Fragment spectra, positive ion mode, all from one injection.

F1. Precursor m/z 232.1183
strong (>30%): 88.0758 [C4H10NO+ (C6H8O4 lost)] 214.1075 [C10H16NO4+ (H2O lost)] 232.1181 [C10H18NO5+ precursor]
medium (5-30%): 97.0285 [C5H5O2+ (C5H13NO3 lost)] 100.0757 [C5H10NO+ (C5H8O4 lost)] 127.0390 [C6H7O3+ (C4H11NO2 lost)] 143.0578 154.0864 [C8H12NO2+ (C2H6O3 lost)] 166.0864 [C9H12NO2+ (CH6O3 lost)] 168.1020 [C9H14NO2+ (CH2O2 + H2O lost)]
Identity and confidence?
The ion is C10H18NO5+. Confidence 1.00. It comes off at 0.5 min.

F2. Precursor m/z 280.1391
strong (>30%): 216.1233 [C10H18NO4+ (CH2O2 + H2O lost)] 244.1180 [C11H18NO5+ (2 H2O lost)] 262.1284 [C11H20NO6+ (H2O lost)]
medium (5-30%): 84.0809 114.0914 [C6H12NO+ (C5H10O6 lost)] 118.0863 [C5H12NO2+ (C6H10O5 lost)] 127.0390 [C6H7O3+ (C5H15NO4 lost)] 130.0863 198.1124 [C10H16NO3+ (CH6O4 lost)] 234.1338 [C10H20NO5+ (CH2O2 lost)]
Which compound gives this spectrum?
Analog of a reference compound (CC(C)CC(NC(C=O)C(O)C(O)C(O)CO)C(=O)O); mass difference -14.0157, -CH2. Ion C11H22NO7+, neutral C11H21NO7. Likely change: one CH2 fewer (demethylated form or lower homolog). The link is tentative. It comes off at 0.5 min.

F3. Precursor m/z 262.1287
strong (>30%): 118.0863 [C5H12NO2+ (C6H8O4 lost)] 198.1125 [C10H16NO3+ (CH2O2 + H2O lost)] 216.1234 [C10H18NO4+ (CH2O2 lost)] 244.1181 [C11H18NO5+ (H2O lost)] 262.1285 [C11H20NO6+ precursor]
medium (5-30%): 84.0810 [C5H10N+ (C6H10O6 lost)] 97.0285 [C5H5O2+ (C6H15NO4 lost)] 127.0389 [C6H7O3+ (C5H13NO3 lost)] 130.0863 [C6H12NO2+ (C5H8O4 lost)] 234.1339 [C10H20NO5+ (CO lost)]
What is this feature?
The ion is C11H20NO6+. Confidence 1.00. It comes off at 0.5 min.

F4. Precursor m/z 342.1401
strong (>30%): 85.0286 [C4H5O2+] 127.0390 [C6H7O3+] 162.0763 [C6H12NO4+ (C6H12O6 lost)] 306.1182 [C12H20NO8+ (2 H2O lost)]
medium (5-30%): 97.0286 [C5H5O2+] 144.0656 [C6H10NO3+ (C6H14O7 lost)] 145.0496 [C6H9O4+ (C6H15NO6 lost)] 288.1078 [C12H18NO7+ (3 H2O lost)] 324.1289 [C12H22NO9+ (H2O lost)] 342.1401 [C12H24NO10+ precursor]
Which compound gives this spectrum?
Likely formula C12H23NO10 ([M+H]+, ion C12H24NO10+). Confidence 0.97. It comes off at 0.5 min.

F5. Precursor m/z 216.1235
strong (>30%): 88.0758 [C4H10NO+ (C6H8O3 lost)] 180.1020 [C10H14NO2+ (2 H2O lost)] 198.1125 [C10H16NO3+ (H2O lost)] 216.1233 [C10H18NO4+ precursor]
medium (5-30%): 86.0602 [C4H8NO+ (C6H10O3 lost)] 127.0629 138.0914 [C8H12NO+ (C2H6O3 lost)] 145.0734 152.1071 [C9H14NO+ (CH2O2 + H2O lost)] 156.1021 [C8H14NO2+ (C2H4O2 lost)]
What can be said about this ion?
The ion is C10H18NO4+. Confidence 1.00. It comes off at 0.5 min.

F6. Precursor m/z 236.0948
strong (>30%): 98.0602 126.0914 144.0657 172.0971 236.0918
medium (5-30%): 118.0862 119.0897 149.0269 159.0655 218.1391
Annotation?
No annotation. It comes off at 0.6 min.

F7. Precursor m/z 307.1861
strong (>30%): 84.0809 [C5H10N+] 126.0914 [C7H12NO+ (C6H15NO5 lost)] 223.1443 [C12H19N2O2+ (CH8O4 lost)]
medium (5-30%): 128.1070 [C7H14NO+ (C6H13NO5 lost)] 145.1335 [C7H17N2O+ (C6H10O5 lost)] 164.1071 [C10H14NO+ (C3H13NO5 lost)] 253.1546 [C13H21N2O3+ (3 H2O lost)] 271.1650 [C13H23N2O4+ (2 H2O lost)] 289.1755 [C13H25N2O5+ (H2O lost)] 307.1859 [C13H27N2O6+ precursor]
Best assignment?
Likely formula C13H26N2O6 ([M+H]+, ion C13H27N2O6+). Confidence 1.00. It comes off at 0.6 min.
Possible structures for C13H26N2O6 [M+H]+ (probability): CC(=O)NCCCCCNCC(=O)C(O)C(O)C(O)CO (in silico), p=18%; CC(=O)NCCCCCNCC1(O)OC(CO)C(O)C1O (in silico), p=3%; none of these, p=79%

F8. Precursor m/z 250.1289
strong (>30%): 88.0758 [C4H10NO+ (C6H10O5 lost)] 214.1076 [C10H16NO4+ (2 H2O lost)] 232.1183 [C10H18NO5+ (H2O lost)]
medium (5-30%): 97.0285 [C5H5O2+ (C5H15NO4 lost)] 100.0758 [C5H10NO+ (C5H10O5 lost)] 127.0390 [C6H7O3+ (C4H13NO3 lost)] 143.0578 154.0864 [C8H12NO2+ (C2H8O4 lost)] 166.0865 [C9H12NO2+ (CH8O4 lost)] 250.1283 [C10H20NO6+ precursor]
What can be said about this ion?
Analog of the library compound (CC(O)CNC(C=O)C(O)C(O)C(O)CO); mass difference +12.0000, +C. Formula C10H19NO6, [M+H]+. The formula is firmer than the structure. It comes off at 0.6 min.

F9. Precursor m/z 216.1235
strong (>30%): 88.0758 [C4H10NO+ (C6H8O3 lost)] 127.0628 180.1019 [C10H14NO2+ (2 H2O lost)] 198.1125 [C10H16NO3+ (H2O lost)] 216.1233 [C10H18NO4+ precursor]
medium (5-30%): 86.0602 [C4H8NO+ (C6H10O3 lost)] 98.0965 [C6H12N+ (C4H6O4 lost)] 138.0914 [C8H12NO+ (C2H6O3 lost)] 152.1071 [C9H14NO+ (CH2O2 + H2O lost)] 156.1021 [C8H14NO2+ (C2H4O2 lost)]
What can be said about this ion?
The ion is C10H18NO4+. Confidence 1.00. It comes off at 0.6 min.

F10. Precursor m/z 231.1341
strong (>30%): 123.0917 [C7H11N2+ (C3H8O4 lost)] 213.1235 [C10H17N2O3+ (H2O lost)] 231.1340 [C10H19N2O4+ precursor]
medium (5-30%): 153.1024 [C8H13N2O+ (C2H6O3 lost)] 195.1128 [C10H15N2O2+ (2 H2O lost)]
weak (<5%): 114.0914 [C6H12NO+ (C4H7NO3 lost)] 149.1075
What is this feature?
Likely formula C10H18N2O4 ([M+H]+, ion C10H19N2O4+). Confidence 0.85. It comes off at 0.7 min.

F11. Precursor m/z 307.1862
strong (>30%): 126.0914 [C7H12NO+ (C6H15NO5 lost)] 223.1444 [C12H19N2O2+ (CH8O4 lost)]
medium (5-30%): 84.0810 [C5H10N+] 128.1070 [C7H14NO+ (C6H13NO5 lost)] 145.1336 [C7H17N2O+ (C6H10O5 lost)] 164.1071 [C10H14NO+ (C3H13NO5 lost)] 253.1548 [C13H21N2O3+ (3 H2O lost)] 271.1652 [C13H23N2O4+ (2 H2O lost)] 289.1756 [C13H25N2O5+ (H2O lost)] 307.1861 [C13H27N2O6+ precursor]
What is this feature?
Likely formula C13H26N2O6 ([M+H]+, ion C13H27N2O6+). Likely class: Organooxygen compounds. Confidence 1.00. It comes off at 0.7 min.
Possible structures for C13H26N2O6 [M+H]+ (probability): CC(=O)NCCCCCNCC(=O)C(O)C(O)C(O)CO (in silico), p=18%; CC(=O)NCCCCCNCC1(O)OC(CO)C(O)C1O (in silico), p=3%; none of these, p=79%

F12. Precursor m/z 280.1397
strong (>30%): 86.0966 [C5H12N+ (C6H10O7 lost)] 118.0863 [C5H12NO2+ (C6H10O5 lost)] 132.1019 [C6H14NO2+ (C5H8O5 lost)] 216.1234 [C10H18NO4+ (CH2O2 + H2O lost)] 244.1181 [C11H18NO5+ (2 H2O lost)] 262.1286 [C11H20NO6+ (H2O lost)]
medium (5-30%): 114.0914 [C6H12NO+ (C5H10O6 lost)] 160.0970 198.1127 [C10H16NO3+ (CH6O4 lost)] 234.1340 [C10H20NO5+ (CH2O2 lost)]
Annotation?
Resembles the [M+H]+ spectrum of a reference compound (CC(C)(C)C(N)C(=O)OCC(=O)C(O)C(O)C(O)CO, m/z 294.1547); the precursor differs by -CH2. That gives C11H21NO7 ([M+H]+). The link is tentative. It comes off at 0.7 min.

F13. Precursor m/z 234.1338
strong (>30%): 188.1282 [C9H18NO3+ (CH2O2 lost)]
medium (5-30%): 86.0966 [C5H12N+ (C5H8O5 lost)] 88.0394 [C3H6NO2+ (C7H14O3 lost)] 128.1071 132.1020 [C6H14NO2+ (C4H6O3 lost)] 144.1020 [C7H14NO2+ (C3H6O3 lost)] 170.1177 [C9H16NO2+ (CH2O2 + H2O lost)] 174.1126 198.1125 [C10H16NO3+ (2 H2O lost)] 234.1338 [C10H20NO5+ precursor]
Annotation?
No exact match. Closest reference: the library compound, CC(C)CC(NCC(O)C(O)CO)C(=O)O ([M+H]+ 236.1492), shifted by -2.0157 (-H2). So [M+H]+ of C10H19NO5. The formula is firmer than the structure. It comes off at 0.7 min.

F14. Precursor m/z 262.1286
strong (>30%): 86.0966 [C5H12N+ (C6H8O6 lost)] 216.1233 [C10H18NO4+ (CH2O2 lost)] 244.1176 [C11H18NO5+ (H2O lost)] 262.1281 [C11H20NO6+ precursor]
medium (5-30%): 118.0865 [C5H12NO2+ (C6H8O4 lost)] 132.1021 [C6H14NO2+ (C5H6O4 lost)] 198.0759 [C9H12NO4+ (C2H8O2 lost)] 198.1123 [C10H16NO3+ (CH2O2 + H2O lost)] 216.0900 244.0817
What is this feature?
The ion is C11H20NO6+. Confidence 0.98. It comes off at 0.7 min.

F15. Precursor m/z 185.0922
strong (>30%): 185.0922 [C8H13N2O3+ precursor]
medium (5-30%): 98.0601 [C5H8NO+ (C3H5NO2 lost)] 125.0710 [C6H9N2O+ (C2H4O2 lost)] 137.0710 [C7H9N2O+ (CH4O2 lost)] 139.0866 [C7H11N2O+ (CH2O2 lost)] 149.0711 [C8H9N2O+ (2 H2O lost)] 157.0974 [C7H13N2O2+ (CO lost)] 167.0816 [C8H11N2O2+ (H2O lost)]
weak (<5%): 97.0761 [C5H9N2+ (C3H4O3 lost)] 121.0759 [C7H9N2+ (CH2O2 + H2O lost)]
What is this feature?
The ion is C8H13N2O3+. Confidence 0.99. It comes off at 0.7 min.

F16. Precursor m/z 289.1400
strong (>30%): 163.0867 [C9H11N2O+ (C3H10O5 lost)] 181.0973 [C9H13N2O2+ (C3H8O4 lost)] 271.1290 [C12H19N2O5+ (H2O lost)] 289.1398 [C12H21N2O6+ precursor]
medium (5-30%): 84.0800 [C5H10N+] 121.0750 142.1227 [C8H16NO+ (C4H5NO5 lost)] 223.1444 235.1085 [C12H15N2O3+ (3 H2O lost)] 253.1186 [C12H17N2O4+ (2 H2O lost)]
Which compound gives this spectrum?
Likely formula C12H20N2O6 ([M+H]+, ion C12H21N2O6+). Confidence 0.90. It comes off at 0.7 min.

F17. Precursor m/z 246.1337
strong (>30%): 182.1176 [C10H16NO2+ (CH2O2 + H2O lost)] 200.1281 [C10H18NO3+ (CH2O2 lost)] 246.1338 [C11H20NO5+ precursor]
medium (5-30%): 228.1232 [C11H18NO4+ (H2O lost)]
weak (<5%): 118.0862 122.0964 [C8H12N+ (C3H8O5 lost)] 164.1071
What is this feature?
Likely formula C11H19NO5 ([M+H]+, ion C11H20NO5+). Confidence 0.96. It comes off at 0.8 min.

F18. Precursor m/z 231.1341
strong (>30%): 123.0917 [C7H11N2+ (C3H8O4 lost)] 213.1235 [C10H17N2O3+ (H2O lost)] 231.1336 [C10H19N2O4+ precursor]
medium (5-30%): 84.0446 [C4H6NO+ (C6H13NO3 lost)] 120.0656 [C4H10NO3+ (C6H9NO lost)] 153.1023 [C8H13N2O+ (C2H6O3 lost)] 195.1129 [C10H15N2O2+ (2 H2O lost)]
weak (<5%): 149.1075 199.0575
What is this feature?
Likely formula C10H18N2O4 ([M+H]+, ion C10H19N2O4+). Confidence 0.84. It comes off at 0.8 min.

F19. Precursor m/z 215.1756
strong (>30%): 215.1756 [C11H23N2O2+ precursor]
medium (5-30%): 84.0810 [C5H10N+ (C6H13NO2 lost)] 86.0966 [C5H12N+ (C6H11NO2 lost)] 126.0914 [C7H12NO+ (C4H11NO lost)] 128.1070 [C7H14NO+ (C4H9NO lost)] 137.0710 156.1385 [C9H18NO+ (C2H5NO lost)] 183.0765 197.1284 197.1649 [C11H21N2O+ (H2O lost)]
Annotation?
Likely formula C11H22N2O2 ([M+H]+, ion C11H23N2O2+). Confidence 0.94. It comes off at 0.8 min.

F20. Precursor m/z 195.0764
strong (>30%): 125.0710 [C6H9N2O+ (C3H2O2 lost)] 195.0763 [C9H11N2O3+ precursor]
medium (5-30%): 87.0442 [C4H7O2+ (C5H4N2O lost)] 109.0761 [C6H9N2+ (C3H2O3 lost)] 153.0660 [C7H9N2O2+ (C2H2O lost)] 177.0657 [C9H9N2O2+ (H2O lost)]
weak (<5%): 136.0476 151.1232
What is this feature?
The ion is C9H11N2O3+. Confidence 0.98. It comes off at 0.8 min.

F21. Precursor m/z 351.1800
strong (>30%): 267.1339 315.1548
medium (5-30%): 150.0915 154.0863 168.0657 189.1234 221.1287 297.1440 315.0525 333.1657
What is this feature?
Unknown. It comes off at 0.8 min.

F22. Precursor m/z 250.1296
strong (>30%): 88.0758 [C4H10NO+ (C6H10O5 lost)] 214.1076 [C10H16NO4+ (2 H2O lost)] 232.1184 [C10H18NO5+ (H2O lost)] 250.1284 [C10H20NO6+ precursor]
medium (5-30%): 85.0286 [C4H5O2+ (C6H15NO4 lost)] 100.0758 [C5H10NO+ (C5H10O5 lost)] 112.0760 [C6H10NO+ (C4H10O5 lost)] 130.0863 [C6H12NO2+ (C4H8O4 lost)] 166.0865 [C9H12NO2+ (CH8O4 lost)] 182.0811 [C9H12NO3+ (CH8O3 lost)]
Best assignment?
Likely formula C10H19NO6 ([M+H]+, ion C10H20NO6+). Confidence 0.94. It comes off at 0.8 min.
Possible structures for C10H19NO6 [M+H]+ (probability): CC(=O)C(C)NC(C=O)C(O)C(O)C(O)CO (in silico), p=15%; none of these, p=85%

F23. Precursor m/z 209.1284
strong (>30%): 87.0442 [C4H7O2+ (C7H10N2 lost)] 123.0917 [C7H11N2+ (C4H6O2 lost)] 209.1286 [C11H17N2O2+ precursor]
medium (5-30%): 177.1024 [C10H13N2O+ (CH4O lost)] 191.0002
weak (<5%): 144.9947 147.0103 150.0549 [C8H8NO2+ (C3H9N lost)] 150.1153 [C9H14N2+•] 163.0059
Identity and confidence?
The ion is C11H17N2O2+. Confidence 0.99. It comes off at 0.8 min.
Possible structures for C11H17N2O2 [M]+ (probability): CC(=O)OCC[n+]1ccc(N(C)C)cc1 (in silico), p=13%; CN(C)c1cc[n+](CCCC(=O)O)cc1 (in silico), p=3%; none of these, p=84%

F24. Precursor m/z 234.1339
strong (>30%): 188.1281 [C9H18NO3+ (CH2O2 lost)]
medium (5-30%): 86.0965 [C5H12N+ (C5H8O5 lost)] 88.0394 [C3H6NO2+ (C7H14O3 lost)] 128.1070 132.1019 [C6H14NO2+ (C4H6O3 lost)] 152.1070 [C9H14NO+ (CH6O4 lost)] 170.1176 [C9H16NO2+ (CH2O2 + H2O lost)] 174.1125 198.1125 [C10H16NO3+ (2 H2O lost)] 234.1337 [C10H20NO5+ precursor]
What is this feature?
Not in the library, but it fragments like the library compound (CC(C)CC(NCC(O)C(O)CO)C(=O)O) offset by -2.0157 = -H2. Formula C10H19NO5, [M+H]+. The scaffold is a hypothesis. It comes off at 0.8 min.

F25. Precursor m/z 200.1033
strong (>30%): 154.0975 [C7H12N3O+ (CH2O2 lost)] 182.0924 [C8H12N3O2+ (H2O lost)] 200.1028 [C8H14N3O3+ precursor]
medium (5-30%): 87.0442 [C4H7O2+ (C4H7N3O lost)] 114.0663 [C4H8N3O+ (C4H6O2 lost)] 182.1152
weak (<5%): 86.0603 [C4H8NO+ (C4H6N2O2 lost)] 86.0714 [C3H8N3+ (C5H6O3 lost)] 137.0710 [C7H9N2O+ (CH5NO2 lost)] 154.1227
What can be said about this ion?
Likely formula C8H13N3O3 ([M+H]+, ion C8H14N3O3+). Confidence 0.96. It comes off at 0.8 min.
Possible structures for C8H13N3O3 [M+H]+ (probability): 4-(2-imino-3-methyl-5-oxoimidazolidin-1-yl)butanoic acid, CN1CC(=O)N(CCCC(=O)O)C1=N, p=20%; CN1CC(=O)NC1=NCCCC(=O)O (in silico), p=3%; none of these, p=77%

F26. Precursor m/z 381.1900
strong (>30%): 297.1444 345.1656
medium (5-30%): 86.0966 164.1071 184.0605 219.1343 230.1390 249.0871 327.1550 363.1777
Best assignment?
No confident match or formula. It comes off at 0.8 min.

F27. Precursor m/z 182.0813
strong (>30%): 123.0440 [C7H7O2+ (C2H5NO lost)] 136.0757 [C8H10NO+ (CH2O2 lost)] 165.0547 [C9H9O3+ (NH3 lost)]
medium (5-30%): 91.0542 [C7H7+ (C2H5NO3 lost)] 119.0492 [C8H7O+ (CH5NO2 lost)] 147.0441 [C9H7O2+ (H2O + NH3 lost)] 182.0808 [C9H12NO3+ precursor]
weak (<5%): 87.0442 96.0444
Which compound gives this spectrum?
[M+H]+, C9H11NO3, NC(Cc1ccc(O)cc1)C(=O)O, Tyrosine [level 2]. It comes off at 0.8 min.

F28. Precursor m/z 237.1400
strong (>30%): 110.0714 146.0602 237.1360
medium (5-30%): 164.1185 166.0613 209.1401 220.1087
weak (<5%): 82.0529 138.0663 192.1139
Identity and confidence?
Unassigned. It comes off at 0.8 min.

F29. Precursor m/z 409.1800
strong (>30%): 325.1391 [C15H21N2O6+ (CH8O4 lost)] 373.1606 [C16H25N2O8+ (2 H2O lost)]
medium (5-30%): 86.0966 [C5H12N+] 150.0913 [C9H12NO+] 164.1071 [C10H14NO+] 216.1232 [C10H18NO4+ (C6H11NO6 lost)] 230.1390 [C11H20NO4+ (C5H9NO6 lost)] 247.1292 [C10H19N2O5+ (C6H10O5 lost)] 355.1501 [C16H23N2O7+ (3 H2O lost)] 391.1713 [C16H27N2O9+ (H2O lost)]
Annotation?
Likely formula C16H28N2O10 ([M+H]+, ion C16H29N2O10+). Confidence 0.95. It comes off at 0.8 min.
Possible structures for C16H28N2O10 [M+H]+ (probability): N-(1-deoxyfructos-1-yl)-valyl-glutamate, CC(C)C(NCC1(O)OCC(O)C(O)C1O)C(=O)NC(CCC(=O)O)C(=O)O, p=11%; N-(1-deoxyfructos-1-yl)-isoleucyl-aspartate, CCC(C)C(NCC1(O)OCC(O)C(O)C1O)C(=O)NC(CC(=O)O)C(=O)O, p=3%; CC(C)C(NCC(=O)C(O)C(O)C(O)CO)C(=O)NC(CCC(=O)O)C(=O)O (in silico), p=3%; none of these, p=83%

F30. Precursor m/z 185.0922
strong (>30%): 149.0711 [C8H9N2O+ (2 H2O lost)] 167.0816 [C8H11N2O2+ (H2O lost)] 185.0922 [C8H13N2O3+ precursor]
medium (5-30%): 125.0710 [C6H9N2O+ (C2H4O2 lost)] 137.0709 [C7H9N2O+ (CH4O2 lost)] 139.0866 [C7H11N2O+ (CH2O2 lost)] 157.0973 [C7H13N2O2+ (CO lost)]
weak (<5%): 98.0602 [C5H8NO+ (C3H5NO2 lost)] 121.0762 [C7H9N2+ (CH2O2 + H2O lost)] 167.1176
Annotation?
The ion is C8H13N2O3+. Confidence 0.99. It comes off at 0.8 min.

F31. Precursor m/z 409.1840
strong (>30%): 325.1391 [C15H21N2O6+ (CH8O4 lost)] 373.1611 [C16H25N2O8+ (2 H2O lost)]
medium (5-30%): 86.0966 [C5H12N+] 150.0915 [C9H12NO+] 164.1070 [C10H14NO+] 216.1223 [C10H18NO4+ (C6H11NO6 lost)] 230.1391 [C11H20NO4+ (C5H9NO6 lost)] 247.1290 [C10H19N2O5+ (C6H10O5 lost)] 355.1488 [C16H23N2O7+ (3 H2O lost)] 391.1720 [C16H27N2O9+ (H2O lost)]
Which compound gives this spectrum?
Likely formula C16H28N2O10 ([M+H]+, ion C16H29N2O10+). Likely class: Carboxylic acids and derivatives. Confidence 0.96. It comes off at 0.9 min.
Possible structures for C16H28N2O10 [M+H]+ (probability): N-(1-deoxyfructos-1-yl)-isoleucyl-aspartate, CCC(C)C(NCC1(O)OCC(O)C(O)C1O)C(=O)NC(CC(=O)O)C(=O)O, p=24%; CC(C)CC(NCC(=O)C(O)C(O)C(O)CO)C(=O)NC(CC(=O)O)C(=O)O (in silico), p=4%; none of these, p=72%

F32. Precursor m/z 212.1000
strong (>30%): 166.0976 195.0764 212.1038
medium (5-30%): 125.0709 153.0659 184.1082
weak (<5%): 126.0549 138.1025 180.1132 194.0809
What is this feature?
Unknown. It comes off at 0.9 min.

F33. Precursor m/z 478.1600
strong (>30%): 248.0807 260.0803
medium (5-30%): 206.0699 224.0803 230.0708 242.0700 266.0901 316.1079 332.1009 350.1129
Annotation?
No annotation. It comes off at 0.9 min.

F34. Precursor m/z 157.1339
strong (>30%): 86.0840 96.0809 [C6H10N+ (C2H7NO lost)] 139.1230 [C8H15N2+ (H2O lost)] 140.1070 [C8H14NO+ (NH3 lost)] 157.1338 [C8H17N2O+ precursor]
medium (5-30%): 86.0602 [C4H8NO+ (C4H9N lost)] 98.0965 [C6H12N+ (C2H5NO lost)] 115.0867 [C5H11N2O+ (C3H6 lost)] 122.0965 [C8H12N+ (H2O + NH3 lost)] 124.0996
Best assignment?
The ion is C8H17N2O+. Confidence 0.99. It comes off at 0.9 min.

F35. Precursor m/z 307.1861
strong (>30%): 84.0810 [C5H10N+] 126.0915 [C7H12NO+ (C6H15NO5 lost)] 223.1444 [C12H19N2O2+ (CH8O4 lost)]
medium (5-30%): 128.1072 [C7H14NO+ (C6H13NO5 lost)] 145.1337 [C7H17N2O+ (C6H10O5 lost)] 164.1073 [C10H14NO+ (C3H13NO5 lost)] 253.1549 [C13H21N2O3+ (3 H2O lost)] 271.1654 [C13H23N2O4+ (2 H2O lost)] 289.1756 [C13H25N2O5+ (H2O lost)] 307.1867 [C13H27N2O6+ precursor]
Which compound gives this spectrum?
Likely formula C13H26N2O6 ([M+H]+, ion C13H27N2O6+). Confidence 0.99. It comes off at 0.9 min.
Possible structures for C13H26N2O6 [M+H]+ (probability): CC(=O)NCCCCCNCC(=O)C(O)C(O)C(O)CO (in silico), p=18%; CC(=O)NCCCCCNCC1(O)OC(CO)C(O)C1O (in silico), p=3%; none of these, p=79%

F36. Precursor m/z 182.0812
strong (>30%): 123.0441 [C7H7O2+ (C2H5NO lost)] 136.0758 [C8H10NO+ (CH2O2 lost)] 165.0548 [C9H9O3+ (NH3 lost)]
medium (5-30%): 91.0544 [C7H7+ (C2H5NO3 lost)] 96.0445 119.0492 [C8H7O+ (CH5NO2 lost)] 147.0441 [C9H7O2+ (H2O + NH3 lost)] 154.0724 164.0707 182.0812 [C9H12NO3+ precursor]
What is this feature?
[M+H]+, C9H11NO3, NC(Cc1ccc(O)cc1)C(=O)O, Tyrosine [level 2]. It comes off at 0.9 min.

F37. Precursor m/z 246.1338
strong (>30%): 200.1281 [C10H18NO3+ (CH2O2 lost)] 246.1336 [C11H20NO5+ precursor]
medium (5-30%): 182.1176 [C10H16NO2+ (CH2O2 + H2O lost)] 228.1231 [C11H18NO4+ (H2O lost)]
weak (<5%): 118.0862 122.0964 [C8H12N+ (C3H8O5 lost)] 164.1071
What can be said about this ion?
Likely formula C11H19NO5 ([M+H]+, ion C11H20NO5+). Confidence 0.96. It comes off at 0.9 min.

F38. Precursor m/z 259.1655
strong (>30%): 84.0445 [C4H6NO+ (C8H17NO3 lost)] 114.0914 [C6H12NO+ (C6H11NO3 lost)] 142.1227 [C8H16NO+ (C4H7NO3 lost)] 259.1652 [C12H23N2O4+ precursor]
medium (5-30%): 126.0914 [C7H12NO+ (C5H11NO3 lost)] 130.0499 [C5H8NO3+ (C7H15NO lost)] 182.1176 [C10H16NO2+ (C2H7NO2 lost)] 241.0818 241.1183 241.1549 [C12H21N2O3+ (H2O lost)]
Identity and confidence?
Likely formula C12H22N2O4 ([M+H]+, ion C12H23N2O4+). Confidence 0.96. It comes off at 1.0 min.

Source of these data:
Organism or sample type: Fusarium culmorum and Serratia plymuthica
Mass spectrometer: Q-Exactive
Preparation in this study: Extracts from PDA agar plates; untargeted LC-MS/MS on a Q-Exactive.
Study design: Interaction between the fungus Fusarium culmorum and the bacterium Serratia plymuthica grown on PDA agar plates. Extracts from the interaction zone are compared with the monocultures and the medium alone using untargeted metabolomics.
Run details: medium: PDA agar; treatment: co-culture interaction zone
Study: Fusarium - Serratia Interaction
